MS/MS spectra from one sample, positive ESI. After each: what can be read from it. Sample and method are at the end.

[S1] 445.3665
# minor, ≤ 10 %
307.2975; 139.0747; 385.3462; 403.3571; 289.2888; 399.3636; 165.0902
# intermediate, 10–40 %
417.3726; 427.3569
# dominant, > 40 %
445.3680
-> The ion is C29H49O3+. Elutes at 11.0 min.
Fragment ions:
- 139.0747 C8H11O2+
- 165.0902 C10H13O2+
- 289.2888 C21H37+
- 307.2975 C21H39O+
- 385.3462 C27H45O+
- 399.3636 C28H47O+
- 403.3571 C27H47O2+
- 417.3726 C28H49O2+
- 427.3569 C29H47O2+
- 445.3680 C29H49O3+ (precursor)

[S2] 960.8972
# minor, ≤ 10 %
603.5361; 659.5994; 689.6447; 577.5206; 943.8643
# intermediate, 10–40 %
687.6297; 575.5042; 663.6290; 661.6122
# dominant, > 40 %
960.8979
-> triacylglycerol; TG 58:2; C61H114O6; [M+NH4]+. Elutes at 11.3 min.
Fragment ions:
- 575.5042 C37H67O4+
- 577.5206 C37H69O4+
- 603.5361 C39H71O4+
- 659.5994 C43H79O4+
- 661.6122 C43H81O4+
- 663.6290 C43H83O4+
- 687.6297 C45H83O4+
- 689.6447 C45H85O4+
- 943.8643 C61H115O6+
- 960.8979 C61H118NO6+ (precursor)

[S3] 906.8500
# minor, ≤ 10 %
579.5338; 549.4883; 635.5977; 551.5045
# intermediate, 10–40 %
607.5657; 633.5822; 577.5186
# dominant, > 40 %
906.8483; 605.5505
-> Level 3: TG 54:1 | C57H108O6 | [M+NH4]+. Elutes at 11.1 min.
Fragment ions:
- 549.4883 C35H65O4+
- 577.5186 C37H69O4+
- 579.5338 C37H71O4+
- 605.5505 C39H73O4+
- 607.5657 C39H75O4+
- 633.5822 C41H77O4+
- 906.8483 C57H112NO6+ (precursor)

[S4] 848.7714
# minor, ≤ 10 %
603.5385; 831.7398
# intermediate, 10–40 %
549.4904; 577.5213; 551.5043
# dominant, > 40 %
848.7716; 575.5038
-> [M+NH4]+ of TG 50:2, C53H98O6 (rule-based lipid annotation). Elutes at 12.7 min.
Fragment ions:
- 549.4904 C35H65O4+
- 551.5043 C35H67O4+
- 575.5038 C37H67O4+
- 577.5213 C37H69O4+
- 603.5385 C39H71O4+
- 848.7716 C53H102NO6+ (precursor)

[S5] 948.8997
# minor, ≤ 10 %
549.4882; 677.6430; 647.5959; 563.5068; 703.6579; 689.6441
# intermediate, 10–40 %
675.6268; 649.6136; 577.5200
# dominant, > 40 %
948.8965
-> [M+NH4]+ of TG 57:1, C60H114O6 (rule-based lipid annotation). Elutes at 11.4 min.
Fragment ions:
- 549.4882 C35H65O4+
- 563.5068 C36H67O4+
- 577.5200 C37H69O4+
- 647.5959 C42H79O4+
- 649.6136 C42H81O4+
- 675.6268 C44H83O4+
- 677.6430 C44H85O4+
- 689.6441 C45H85O4+
- 703.6579 C46H87O4+
- 948.8965 C60H118NO6+ (precursor)

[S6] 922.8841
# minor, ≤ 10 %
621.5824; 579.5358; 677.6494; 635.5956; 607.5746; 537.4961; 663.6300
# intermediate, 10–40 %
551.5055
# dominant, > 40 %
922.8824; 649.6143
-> Level 3: TG 55:0 | C58H112O6 | [M+NH4]+. Elutes at 11.4 min.
Fragment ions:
- 551.5055 C35H67O4+
- 579.5358 C37H71O4+
- 621.5824 C40H77O4+
- 635.5956 C41H79O4+
- 649.6143 C42H81O4+
- 663.6300 C43H83O4+
- 922.8824 C58H116NO6+ (precursor)

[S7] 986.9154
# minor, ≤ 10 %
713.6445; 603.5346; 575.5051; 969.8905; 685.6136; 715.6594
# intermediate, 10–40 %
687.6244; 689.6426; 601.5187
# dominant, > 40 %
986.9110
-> triacylglycerol; TG 60:3; C63H116O6; [M+NH4]+. Elutes at 11.3 min.
Fragment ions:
- 575.5051 C37H67O4+
- 601.5187 C39H69O4+
- 603.5346 C39H71O4+
- 685.6136 C45H81O4+
- 687.6244 C45H83O4+
- 689.6426 C45H85O4+
- 713.6445 C47H85O4+
- 715.6594 C47H87O4+
- 969.8905 C63H117O6+
- 986.9110 C63H120NO6+ (precursor)

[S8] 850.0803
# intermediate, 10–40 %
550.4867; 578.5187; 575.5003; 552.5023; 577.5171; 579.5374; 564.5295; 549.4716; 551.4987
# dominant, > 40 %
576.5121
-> Not annotated. Elutes at 10.8 min.

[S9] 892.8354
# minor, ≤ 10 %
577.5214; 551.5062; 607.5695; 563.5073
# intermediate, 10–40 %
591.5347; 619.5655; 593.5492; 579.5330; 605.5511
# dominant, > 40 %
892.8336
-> Level 3: TG 53:1 | C56H106O6 | [M+NH4]+. Elutes at 11.0 min.
Fragment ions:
- 551.5062 C35H67O4+
- 577.5214 C37H69O4+
- 579.5330 C37H71O4+
- 591.5347 C38H71O4+
- 593.5492 C38H73O4+
- 605.5511 C39H73O4+
- 607.5695 C39H75O4+
- 619.5655 C40H75O4+
- 892.8336 C56H110NO6+ (precursor)

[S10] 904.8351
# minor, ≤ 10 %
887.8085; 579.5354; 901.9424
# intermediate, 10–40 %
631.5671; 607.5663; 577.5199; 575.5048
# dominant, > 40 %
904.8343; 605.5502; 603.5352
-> Lipid: TG 54:2 (C57H106O6, [M+NH4]+). Elutes at 10.8 min.
Fragment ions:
- 575.5048 C37H67O4+
- 577.5199 C37H69O4+
- 579.5354 C37H71O4+
- 603.5352 C39H71O4+
- 605.5502 C39H73O4+
- 607.5663 C39H75O4+
- 631.5671 C41H75O4+
- 887.8085 C57H107O6+
- 904.8343 C57H110NO6+ (precursor)

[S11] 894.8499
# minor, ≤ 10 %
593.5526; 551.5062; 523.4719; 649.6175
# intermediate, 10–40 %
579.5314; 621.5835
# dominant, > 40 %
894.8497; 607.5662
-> triacylglycerol; TG 53:0; C56H108O6; [M+NH4]+. Elutes at 11.2 min.
Fragment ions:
- 523.4719 C33H63O4+
- 551.5062 C35H67O4+
- 579.5314 C37H71O4+
- 593.5526 C38H73O4+
- 607.5662 C39H75O4+
- 621.5835 C40H77O4+
- 894.8497 C56H112NO6+ (precursor)

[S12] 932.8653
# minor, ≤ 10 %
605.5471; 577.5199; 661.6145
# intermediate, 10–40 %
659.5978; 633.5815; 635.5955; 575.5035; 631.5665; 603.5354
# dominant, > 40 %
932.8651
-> Lipid: TG 56:2 (C59H110O6, [M+NH4]+). Elutes at 11.1 min.
Fragment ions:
- 575.5035 C37H67O4+
- 577.5199 C37H69O4+
- 603.5354 C39H71O4+
- 605.5471 C39H73O4+
- 631.5665 C41H75O4+
- 633.5815 C41H77O4+
- 635.5955 C41H79O4+
- 659.5978 C43H79O4+
- 661.6145 C43H81O4+
- 932.8651 C59H114NO6+ (precursor)

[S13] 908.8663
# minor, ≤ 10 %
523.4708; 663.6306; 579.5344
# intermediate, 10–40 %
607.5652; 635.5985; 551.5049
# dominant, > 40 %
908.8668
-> triacylglycerol; TG 54:0; C57H110O6; [M+NH4]+. Elutes at 11.3 min.
Fragment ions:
- 523.4708 C33H63O4+
- 551.5049 C35H67O4+
- 579.5344 C37H71O4+
- 607.5652 C39H75O4+
- 635.5985 C41H79O4+
- 663.6306 C43H83O4+
- 908.8668 C57H114NO6+ (precursor)

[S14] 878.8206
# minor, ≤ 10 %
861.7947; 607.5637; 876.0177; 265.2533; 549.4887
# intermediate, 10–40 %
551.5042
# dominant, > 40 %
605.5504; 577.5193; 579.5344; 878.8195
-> Lipid: TG 52:1 (C55H104O6, [M+NH4]+). Elutes at 10.8 min.
Fragment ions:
- 265.2533 C18H33O+
- 551.5042 C35H67O4+
- 577.5193 C37H69O4+
- 579.5344 C37H71O4+
- 605.5504 C39H73O4+
- 607.5637 C39H75O4+
- 861.7947 C55H105O6+
- 878.8195 C55H108NO6+ (precursor)

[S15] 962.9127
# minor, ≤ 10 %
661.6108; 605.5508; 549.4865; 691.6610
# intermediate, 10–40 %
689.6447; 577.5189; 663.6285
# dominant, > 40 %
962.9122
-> triacylglycerol; TG 58:1; C61H116O6; [M+NH4]+. Elutes at 11.6 min.
Fragment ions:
- 549.4865 C35H65O4+
- 577.5189 C37H69O4+
- 605.5508 C39H73O4+
- 661.6108 C43H81O4+
- 663.6285 C43H83O4+
- 689.6447 C45H85O4+
- 691.6610 C45H87O4+
- 962.9122 C61H120NO6+ (precursor)

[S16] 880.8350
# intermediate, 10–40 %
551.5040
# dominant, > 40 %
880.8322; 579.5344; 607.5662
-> [M+NH4]+ of TG 52:0, C55H106O6 (rule-based lipid annotation). Sum composition; the individual chains are not resolved. Elutes at 11.0 min.
Fragment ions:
- 551.5040 C35H67O4+
- 579.5344 C37H71O4+
- 607.5662 C39H75O4+
- 880.8322 C55H110NO6+ (precursor)

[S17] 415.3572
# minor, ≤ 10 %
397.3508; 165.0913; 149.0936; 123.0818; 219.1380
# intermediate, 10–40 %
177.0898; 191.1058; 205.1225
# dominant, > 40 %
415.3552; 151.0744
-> The ion is C28H47O2+. Elutes at 11.2 min.
Fragment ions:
- 151.0744 C9H11O2+
- 165.0913 C10H13O2+
- 177.0898 C11H13O2+
- 191.1058 C12H15O2+
- 205.1225 C13H17O2+
- 219.1380 C14H19O2+
- 415.3552 C28H47O2+ (precursor)
Possible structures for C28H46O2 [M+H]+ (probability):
- CC(C)=CCCC(C)CCCC(C)CCCC1(C)CCc2cc(O)c(C)c(C)c2O1 8%
- CC(C)=CCCC(C)CCCC(C)CCCC1(C)CCc2c(C)c(O)cc(C)c2O1 7%
- other 85%

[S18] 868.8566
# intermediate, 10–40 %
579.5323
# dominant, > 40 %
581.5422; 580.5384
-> No confident match or formula. Elutes at 10.9 min.

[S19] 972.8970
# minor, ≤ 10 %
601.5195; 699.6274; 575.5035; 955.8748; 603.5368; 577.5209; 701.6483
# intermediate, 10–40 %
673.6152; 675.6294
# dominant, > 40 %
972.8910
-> Lipid: TG 59:3 (C62H114O6, [M+NH4]+). Elutes at 11.3 min.
Fragment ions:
- 575.5035 C37H67O4+
- 577.5209 C37H69O4+
- 601.5195 C39H69O4+
- 603.5368 C39H71O4+
- 673.6152 C44H81O4+
- 675.6294 C44H83O4+
- 699.6274 C46H83O4+
- 701.6483 C46H85O4+
- 955.8748 C62H115O6+
- 972.8910 C62H118NO6+ (precursor)

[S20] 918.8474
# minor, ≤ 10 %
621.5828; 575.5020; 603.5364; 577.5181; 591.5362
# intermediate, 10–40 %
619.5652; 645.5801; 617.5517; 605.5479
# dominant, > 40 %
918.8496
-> [M+NH4]+ of TG 55:2, C58H108O6 (rule-based lipid annotation). Elutes at 11.0 min.
Fragment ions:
- 575.5020 C37H67O4+
- 577.5181 C37H69O4+
- 591.5362 C38H71O4+
- 603.5364 C39H71O4+
- 605.5479 C39H73O4+
- 617.5517 C40H73O4+
- 619.5652 C40H75O4+
- 621.5828 C40H77O4+
- 645.5801 C42H77O4+
- 918.8496 C58H112NO6+ (precursor)

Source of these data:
Species: Homo sapiens
Material: plasma
Project: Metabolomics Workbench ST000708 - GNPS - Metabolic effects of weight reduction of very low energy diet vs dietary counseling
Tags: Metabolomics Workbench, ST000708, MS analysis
